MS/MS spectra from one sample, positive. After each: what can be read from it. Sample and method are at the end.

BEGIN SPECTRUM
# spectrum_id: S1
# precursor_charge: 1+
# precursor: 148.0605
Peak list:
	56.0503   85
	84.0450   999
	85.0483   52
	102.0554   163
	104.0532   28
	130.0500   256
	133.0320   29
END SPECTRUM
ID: C5H9NO4, seen as [M+H]+. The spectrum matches glutamic acid, NC(CCC(=O)O)C(=O)O (MSI level 2). Stereochemistry is not determined. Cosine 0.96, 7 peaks. tR 0.3 min.
Peak formulas, by exact mass: m/z 130.0500 C5H8NO3+ (loss of H2O) | m/z 102.0554 C4H8NO2+ (loss of CH2O2) | m/z 84.0450 C4H6NO+ (loss of CH2O2 + H2O) | m/z 56.0503 C3H6N+ (loss of C2H4O4)

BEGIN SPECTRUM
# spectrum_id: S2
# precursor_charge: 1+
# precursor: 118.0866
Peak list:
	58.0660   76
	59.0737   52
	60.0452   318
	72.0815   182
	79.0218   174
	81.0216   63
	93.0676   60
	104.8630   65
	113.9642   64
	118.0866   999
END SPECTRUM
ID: Ion formula C5H12NO2+; adduct and structure open. tR 0.4 min.
Peak formulas, by exact mass: m/z 118.0866 precursor | m/z 72.0815 C4H10N+ (loss of CH2O2) | m/z 60.0452 C2H6NO+ (loss of C3H6O) | m/z 58.0660 C3H8N+ (loss of C2H4O2)

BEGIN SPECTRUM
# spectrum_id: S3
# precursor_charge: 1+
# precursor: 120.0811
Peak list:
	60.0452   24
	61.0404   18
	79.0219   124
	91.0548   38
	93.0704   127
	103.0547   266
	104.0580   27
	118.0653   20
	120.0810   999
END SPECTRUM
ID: Ion formula C8H10N+; adduct and structure open. tR 0.5 min.
Peak formulas, by exact mass: m/z 120.0810 precursor | m/z 103.0547 C8H7+ (loss of NH3) | m/z 93.0704 C7H9+ (loss of HCN) | m/z 91.0548 C7H7+ (loss of CH3N)

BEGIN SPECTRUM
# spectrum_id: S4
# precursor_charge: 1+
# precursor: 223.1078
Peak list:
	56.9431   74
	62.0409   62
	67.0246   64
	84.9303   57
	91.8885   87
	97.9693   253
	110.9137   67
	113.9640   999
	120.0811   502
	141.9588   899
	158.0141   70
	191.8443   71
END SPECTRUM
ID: Not annotated. tR 0.6 min.

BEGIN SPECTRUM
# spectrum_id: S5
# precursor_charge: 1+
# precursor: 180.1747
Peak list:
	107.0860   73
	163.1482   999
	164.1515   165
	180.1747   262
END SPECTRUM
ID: Ion formula C12H22N+; adduct and structure open. Likely class: Organonitrogen compounds. tR 3.0 min.
Peak formulas, by exact mass: m/z 180.1747 precursor | m/z 163.1482 C12H19+ (loss of NH3) | m/z 107.0860 C8H11+ (loss of C4H11N)

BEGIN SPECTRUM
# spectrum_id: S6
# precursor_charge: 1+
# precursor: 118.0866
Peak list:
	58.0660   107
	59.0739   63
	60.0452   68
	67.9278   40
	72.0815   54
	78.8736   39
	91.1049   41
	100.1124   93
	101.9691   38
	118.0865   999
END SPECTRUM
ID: Ion formula C5H12NO2+; adduct and structure open. tR 5.1 min.
Peak formulas, by exact mass: m/z 118.0865 precursor | m/z 72.0815 C4H10N+ (loss of CH2O2) | m/z 60.0452 C2H6NO+ (loss of C3H6O) | m/z 58.0660 C3H8N+ (loss of C2H4O2)

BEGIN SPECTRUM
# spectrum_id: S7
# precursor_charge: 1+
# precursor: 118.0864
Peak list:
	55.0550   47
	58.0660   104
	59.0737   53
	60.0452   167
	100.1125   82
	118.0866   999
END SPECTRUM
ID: Ion formula C5H12NO2+; adduct and structure open. tR 6.3 min.
Peak formulas, by exact mass: m/z 118.0866 precursor | m/z 60.0452 C2H6NO+ (loss of C3H6O) | m/z 58.0660 C3H8N+ (loss of C2H4O2) | m/z 55.0550 C4H7+ (loss of CH5NO2)

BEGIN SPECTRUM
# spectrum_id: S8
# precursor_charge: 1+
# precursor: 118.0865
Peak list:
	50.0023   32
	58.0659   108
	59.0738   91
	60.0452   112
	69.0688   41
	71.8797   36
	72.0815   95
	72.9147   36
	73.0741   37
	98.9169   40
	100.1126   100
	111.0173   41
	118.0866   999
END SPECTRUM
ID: Ion formula C5H12NO2+; adduct and structure open. tR 6.8 min.
Peak formulas, by exact mass: m/z 118.0866 precursor | m/z 72.0815 C4H10N+ (loss of CH2O2) | m/z 60.0452 C2H6NO+ (loss of C3H6O) | m/z 58.0659 C3H8N+ (loss of C2H4O2)

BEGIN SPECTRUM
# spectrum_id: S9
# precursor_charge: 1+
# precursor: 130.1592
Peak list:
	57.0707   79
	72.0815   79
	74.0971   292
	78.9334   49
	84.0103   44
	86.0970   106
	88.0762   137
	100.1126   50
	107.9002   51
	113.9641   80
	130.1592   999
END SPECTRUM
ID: Ion formula C8H20N+; adduct and structure open. Likely class: Organonitrogen compounds. tR 8.4 min.
Peak formulas, by exact mass: m/z 130.1592 precursor | m/z 100.1126 C6H14N+ (loss of C2H6) | m/z 86.0970 C5H12N+ (loss of C3H8) | m/z 74.0971 C4H12N+ (loss of C4H8) | m/z 72.0815 C4H10N+ (loss of C4H10) | m/z 57.0707 C4H9+ (loss of C4H11N)

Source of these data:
Organism or sample type: Homo sapiens
Instrument: Q Exactive
Study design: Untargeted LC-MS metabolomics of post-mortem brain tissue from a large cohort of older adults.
Sample: material: brain tissue
Title: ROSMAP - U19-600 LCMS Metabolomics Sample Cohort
